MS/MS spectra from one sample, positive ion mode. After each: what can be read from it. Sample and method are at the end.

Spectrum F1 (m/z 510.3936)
60.0814 [12.7] C3H10N+ / 71.0734 [4.1] / 72.0813 [6.2] / 86.0968 [32.7] C5H12N+ / 88.0396 [5.4] / 98.9843 [5.5] / 104.1072 [100.0] C5H14NO+ / 105.1105 [5.9] / 124.9998 [22.0] C2H6O4P+ / 155.0100 [2.6] / 184.0732 [31.7] C5H15NO4P+ / 368.3232 [5.2] / 508.3748 [4.6] / 510.3958 [15.8] C26H57NO6P+ precursor
Assignment: C26H56NO6P, seen as [M+H]+: LPC O-18:0. Branching and the place of the chain on the backbone are not determined. Class: ether lysophosphatidylcholine. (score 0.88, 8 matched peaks). RT 185 s.

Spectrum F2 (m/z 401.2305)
55.0549 [6.0] C4H7+ / 60.0814 [5.1] / 67.0548 [7.1] C5H7+ / 81.0703 [7.4] C6H9+ / 91.0546 [7.7] C7H7+ / 93.0702 [4.9] C7H9+ / 95.0858 [5.0] C7H11+ / 105.0702 [5.9] C8H9+ / 143.0854 [5.8] C11H11+ / 161.0958 [8.2] C11H13O+ / 185.0959 [4.7] C13H13O+ / 341.2104 [27.0] C20H30NaO3+ / 342.2134 [6.3] / 401.2292 [100.0] C22H34NaO5+ precursor
Assignment: Likely formula C22H34O5 ([M+Na]+, ion C22H34NaO5+). RT 162 s.

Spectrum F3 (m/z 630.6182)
56.0502 [5.1] C3H6N+ / 67.0548 [5.8] C5H7+ / 79.0547 [4.6] C6H7+ / 81.0703 [5.2] C6H9+ / 82.0655 [22.3] C5H8N+ / 93.0702 [4.1] C7H9+ / 95.0858 [4.3] C7H11+ / 96.0811 [4.6] C6H10N+ / 252.2680 [7.9] C17H34N+ / 262.2523 [9.2] C18H32N+ / 264.2679 [100.0] C18H34N+ / 265.2714 [17.1] / 282.2785 [9.7] C18H36NO+ / 630.6176 [5.8] C42H80NO2+ precursor
Assignment: The ion is C42H80NO2+. Likely class: Sphingolipids. RT 302 s.

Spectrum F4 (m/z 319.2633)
67.0548 [73.0] C5H7+ / 69.0705 [26.4] C5H9+ / 79.0547 [40.5] C6H7+ / 81.0704 [79.9] C6H9+ / 91.0546 [28.7] C7H7+ / 93.0702 [54.8] C7H9+ / 95.0859 [67.2] C7H11+ / 105.0701 [24.9] C8H9+ / 107.0857 [35.5] C8H11+ / 109.1013 [27.1] C8H13+ / 119.0856 [28.5] C9H11+ / 121.1013 [44.9] C9H13+ / 133.1012 [26.1] C10H13+ / 319.2619 [100.0] C21H35O2+ precursor
Assignment: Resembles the [M+H-H2O]+ spectrum of FA 20:3;O (m/z 305.2475); the precursor differs by +CH2. (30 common, 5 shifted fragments) Ion formula C21H35O2+. Reads as one more CH2 (methylated form or homolog). The link is tentative. RT 387 s.

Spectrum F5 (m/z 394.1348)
57.0705 [14.4] C4H9+ / 71.0862 [16.1] C5H11+ / 140.0019 [10.8] / 149.0232 [100.0] C8H5O3+ / 150.0266 [52.2] / 151.0277 [9.6] / 151.0388 [5.6] C8H7O3+ / 158.0119 [9.1] / 167.0341 [11.3] C8H7O4+ / 178.0490 [4.5] / 179.0336 [12.0] C9H7O4+ / 200.0230 [8.7] / 316.1014 [14.0] / 376.1211 [4.6]
Assignment: The ion is C15H24NO11+. RT 447 s.

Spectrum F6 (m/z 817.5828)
81.0695 [7.8] C6H9+ / 93.0702 [7.4] C7H9+ / 105.0701 [9.9] C8H9+ / 107.0857 [8.2] C8H11+ / 119.0856 [9.0] C9H11+ / 133.1012 [7.9] C10H13+ / 145.1011 [10.5] C11H13+ / 159.1168 [10.3] C12H15+ / 199.1478 [8.1] C15H19+ / 213.1635 [10.0] C16H21+ / 355.2623 [100.0] C24H35O2+ / 356.2657 [22.0] / 373.2729 [63.7] C24H37O3+ / 374.2762 [14.7]
Assignment: The ion is C48H81O10+. Likely class: Steroids and steroid derivatives. RT 162 s.
Candidates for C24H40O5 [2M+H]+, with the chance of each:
  Muricholic acid, CC(CCC(=O)O)C1CCC2C3C(O)C(O)C4CC(O)CCC4(C)C3CCC12C 30%
  3a,4b,7a-trihydroxy-5b-cholanoic acid, CC(CCC(=O)O)C1CCC2C3C(O)CC4C(O)C(O)CCC4(C)C3CCC12C 3%
  not listed 67%

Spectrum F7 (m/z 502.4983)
67.0548 [2.4] / 79.0547 [3.0] / 82.0656 [20.6] C5H8N+ / 93.0702 [2.4] / 96.0811 [4.4] C6H10N+ / 264.2679 [100.0] C18H34N+ / 265.2713 [17.9] / 502.4975 [4.5] C34H64NO+ precursor
Assignment: The ion is C34H64NO+. RT 245 s.

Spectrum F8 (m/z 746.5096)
60.0815 [6.2] C3H10N+ / 67.0548 [5.2] C5H7+ / 71.0735 [3.4] / 79.0547 [4.6] C6H7+ / 81.0704 [4.6] C6H9+ / 86.0969 [30.1] C5H12N+ / 91.0547 [4.7] C7H7+ / 98.9844 [4.1] H4O4P+ / 120.9662 [7.2] / 124.9999 [22.3] C2H6O4P+ / 164.0082 [7.4] / 184.0733 [100.0] C5H15NO4P+ / 185.0769 [5.5] / 385.2732 [5.4]
Assignment: The ion is best explained as C43H73NO7P+. RT 237 s.

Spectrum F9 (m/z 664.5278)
60.0814 [5.6] C3H10N+ / 71.0734 [2.7] / 86.0968 [28.9] C5H12N+ / 98.9844 [3.0] / 104.1071 [2.9] / 124.9998 [19.4] C2H6O4P+ / 184.0732 [100.0] C5H15NO4P+ / 185.0768 [5.3] / 542.4909 [5.6]
Assignment: Lipid: PC O-28:0 (C36H74NO7P, [M+H]+). Sum composition; the individual chains are not resolved. RT 227 s.

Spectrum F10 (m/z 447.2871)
55.0549 [2.7] / 57.0342 [6.5] C3H5O+ / 57.0706 [2.9] / 67.0548 [3.9] / 69.0705 [3.2] / 81.0703 [4.2] C6H9+ / 95.0858 [4.2] C7H11+ / 98.9844 [83.5] H4O4P+ / 112.9998 [2.3] / 134.9817 [4.6] / 155.0102 [68.0] C3H8O5P+ / 169.0256 [2.4] / 183.0415 [100.0] C5H12O5P+ / 184.0451 [5.1]
Assignment: The ion is C23H44O6P+. This ion alone may not settle the call. RT 206 s.

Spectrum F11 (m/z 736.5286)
60.0450 [5.6] C2H6NO+ / 60.0814 [5.8] C3H10N+ / 71.0735 [3.3] / 86.0968 [30.3] C5H12N+ / 87.1001 [2.1] / 98.9845 [3.1] / 104.1072 [2.7] / 124.9998 [22.4] C2H6O4P+ / 184.0731 [100.0] C5H15NO4P+ / 185.0769 [6.2] / 282.2790 [3.0] / 554.5117 [3.6] / 555.5170 [2.6]
Assignment: Level 3: PC O-34:6 | C42H74NO7P | [M+H]+. RT 217 s.

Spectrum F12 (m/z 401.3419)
57.0705 [16.5] C4H9+ / 67.0547 [14.6] C5H7+ / 69.0703 [14.5] C5H9+ / 81.0703 [43.4] C6H9+ / 93.0700 [13.3] C7H9+ / 95.0859 [40.8] C7H11+ / 105.0702 [8.9] C8H9+ / 107.0856 [8.3] C8H11+ / 109.1015 [21.7] C8H13+ / 119.0856 [7.7] C9H11+ / 145.1009 [8.7] C11H13+ / 175.1118 [15.6] C12H15O+ / 383.3305 [16.0] C27H43O+ / 401.3406 [100.0] C27H45O2+ precursor
Assignment: Tentative: 7-Oxocholesterol (C27H44O2, [M+H]+), CC(C)CCCC(C)C1CCC2C3C(=O)C=C4CC(O)CCC4(C)C3CCC12C, or a close isomer. Compound class: Steroids and steroid derivatives. RT 440 s.

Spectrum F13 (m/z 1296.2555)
93.0701 [3.7] / 95.0859 [3.5] / 96.0811 [4.0] / 252.2683 [7.6] C17H34N+ / 262.2524 [13.5] C18H32N+ / 264.2679 [100.0] C18H34N+ / 265.2714 [17.2] / 282.2784 [10.0] C18H36NO+ / 612.6068 [8.9] / 613.6113 [4.0] / 630.6169 [46.7] / 631.6198 [21.3] / 671.6136 [4.4] / 672.6162 [4.9]
Assignment: The ion is C84H163N2O6+. Likely class: Sphingolipids. RT 304 s.

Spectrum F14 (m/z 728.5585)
55.0549 [31.8] C4H7+ / 57.0342 [20.2] C3H5O+ / 57.0706 [43.6] C4H9+ / 67.0548 [45.4] C5H7+ / 69.0705 [44.4] C5H9+ / 71.0860 [29.9] C5H11+ / 81.0704 [43.8] C6H9+ / 83.0860 [27.7] C6H11+ / 86.0969 [28.3] C5H12N+ / 95.0859 [36.4] C7H11+ / 184.0732 [36.0] / 339.2887 [100.0] / 390.2761 [25.7] / 589.5541 [20.6] C37H74NaO3+
Assignment: The ion is C39H80NNaO7P+. Likely class: Glycerophospholipids. This ion alone may not settle the call. RT 277 s.

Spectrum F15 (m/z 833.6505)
67.0548 [5.9] C5H7+ / 71.0735 [11.7] / 81.0704 [6.0] C6H9+ / 86.0968 [74.2] C5H12N+ / 91.0546 [5.5] C7H7+ / 95.0859 [5.6] C7H11+ / 124.9998 [20.9] / 146.9816 [37.4] C2H5NaO4P+ / 184.0732 [100.0] / 185.0768 [8.5] / 649.5150 [13.2] / 650.5776 [7.0] / 773.5065 [8.1] / 774.5836 [11.6]
Assignment: The ion is C47H91N2NaO6P+. RT 337 s.

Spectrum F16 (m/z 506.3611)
57.0706 [14.7] C4H9+ / 86.0968 [53.2] C5H12N+ / 88.0397 [100.0] C3H6NO2+ / 98.9844 [19.4] H4O4P+ / 104.1072 [80.9] C5H14NO+ / 124.9998 [31.6] C2H6O4P+ / 155.0102 [31.6] C3H8O5P+ / 184.0731 [26.1] C5H15NO4P+ / 195.0027 [14.3] / 334.3463 [30.2] C23H44N+ / 352.3559 [20.6] / 367.3199 [22.7] C23H43O3+ / 488.3485 [15.1] / 506.3601 [64.8] C26H53NO6P+ precursor
Assignment: Ion formula probably C26H53NO6P+. Likely class: Glycerophospholipids. RT 190 s.

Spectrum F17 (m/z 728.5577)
55.0549 [27.9] C4H7+ / 57.0706 [49.4] C4H9+ / 67.0548 [43.3] C5H7+ / 69.0704 [43.5] C5H9+ / 71.0861 [37.8] C5H11+ / 81.0703 [42.2] C6H9+ / 83.0860 [21.4] C6H11+ / 86.0968 [42.7] C5H12N+ / 93.0702 [22.0] C7H9+ / 95.0858 [32.3] C7H11+ / 184.0732 [100.0] / 339.2886 [87.6] / 390.2760 [21.6] / 587.5391 [29.7] C37H72NaO3+
Assignment: The ion is C39H80NNaO7P+. Likely class: Glycerophospholipids. This ion alone may not settle the call. RT 254 s.

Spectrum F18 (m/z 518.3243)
60.0814 [13.8] C3H10N+ / 67.0548 [2.3] / 71.0735 [5.1] / 86.0968 [45.9] C5H12N+ / 98.9846 [3.4] / 104.1072 [75.4] C5H14NO+ / 105.1104 [3.6] / 124.9998 [26.1] / 146.9817 [3.0] / 184.0732 [100.0] / 185.0769 [4.2] / 458.2353 [3.1] / 500.3134 [5.6] C24H48NNaO6P+ / 518.3236 [20.2] C24H50NNaO7P+ precursor
Assignment: The ion is C24H50NNaO7P+. Likely class: Glycerophospholipids. This ion alone may not settle the call. RT 170 s.

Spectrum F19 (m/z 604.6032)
56.0502 [4.9] C3H6N+ / 57.0706 [3.9] / 67.0548 [6.1] C5H7+ / 79.0547 [5.3] C6H7+ / 81.0703 [5.9] C6H9+ / 82.0656 [22.0] C5H8N+ / 93.0702 [4.2] C7H9+ / 95.0858 [4.8] C7H11+ / 96.0811 [5.0] C6H10N+ / 252.2681 [8.6] C17H34N+ / 264.2679 [100.0] C18H34N+ / 265.2715 [18.3] / 282.2785 [10.4] C18H36NO+ / 604.6036 [6.4] C40H78NO2+ precursor
Assignment: The ion is C40H78NO2+. Likely class: Sphingolipids. RT 298 s.

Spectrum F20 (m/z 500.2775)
67.0548 [38.3] C5H7+ / 79.0547 [37.7] C6H7+ / 81.0703 [25.0] C6H9+ / 86.0969 [15.2] C5H12N+ / 91.0546 [41.7] C7H7+ / 93.0702 [27.8] C7H9+ / 95.0859 [21.9] C7H11+ / 104.1072 [38.7] C5H14NO+ / 105.0701 [22.7] C8H9+ / 117.0700 [14.1] C9H9+ / 119.0856 [18.0] C9H11+ / 131.0856 [16.4] C10H11+ / 359.2575 [100.0] C23H35O3+ / 360.2610 [25.3]
Assignment: The ion is C25H43NO7P+. Likely class: Glycerophospholipids. RT 169 s.

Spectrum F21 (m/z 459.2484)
55.0549 [4.6] C4H7+ / 57.0706 [4.2] C4H9+ / 67.0549 [3.9] C5H7+ / 69.0704 [6.2] C5H9+ / 81.0704 [4.3] C6H9+ / 83.0860 [4.2] C6H11+ / 85.0288 [18.4] C4H5O2+ / 95.0858 [4.3] C7H11+ / 146.9816 [5.7] C2H5NaO4P+ / 148.9973 [15.7] C2H7NaO4P+ / 311.2568 [4.9] C17H36NaO3+ / 457.3404 [5.8] / 457.4084 [7.7] / 459.2476 [100.0] C21H41NaO7P+ precursor
Assignment: The ion is C21H41NaO7P+. This ion alone may not settle the call. RT 195 s.

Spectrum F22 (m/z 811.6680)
60.0814 [6.6] C3H10N+ / 71.0735 [3.7] / 86.0968 [31.0] C5H12N+ / 98.9845 [3.3] / 104.1073 [2.1] / 124.9999 [21.5] C2H6O4P+ / 184.0732 [100.0] C5H15NO4P+ / 185.0767 [4.5]
Assignment: Fragments are those of a sphingomyelin. Mass fits SM 42:3;O2, C47H91N2O6P, as [M+H]+. RT 284 s.

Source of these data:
Source: Mus musculus
Acquired on: Q Exactive Plus
Run details: time: 10 days of treatment; material: large intestine tissue; intestine segment position: C; health: acute Chagas disease (T. cruzi infected); treatment: benznidazole
Project: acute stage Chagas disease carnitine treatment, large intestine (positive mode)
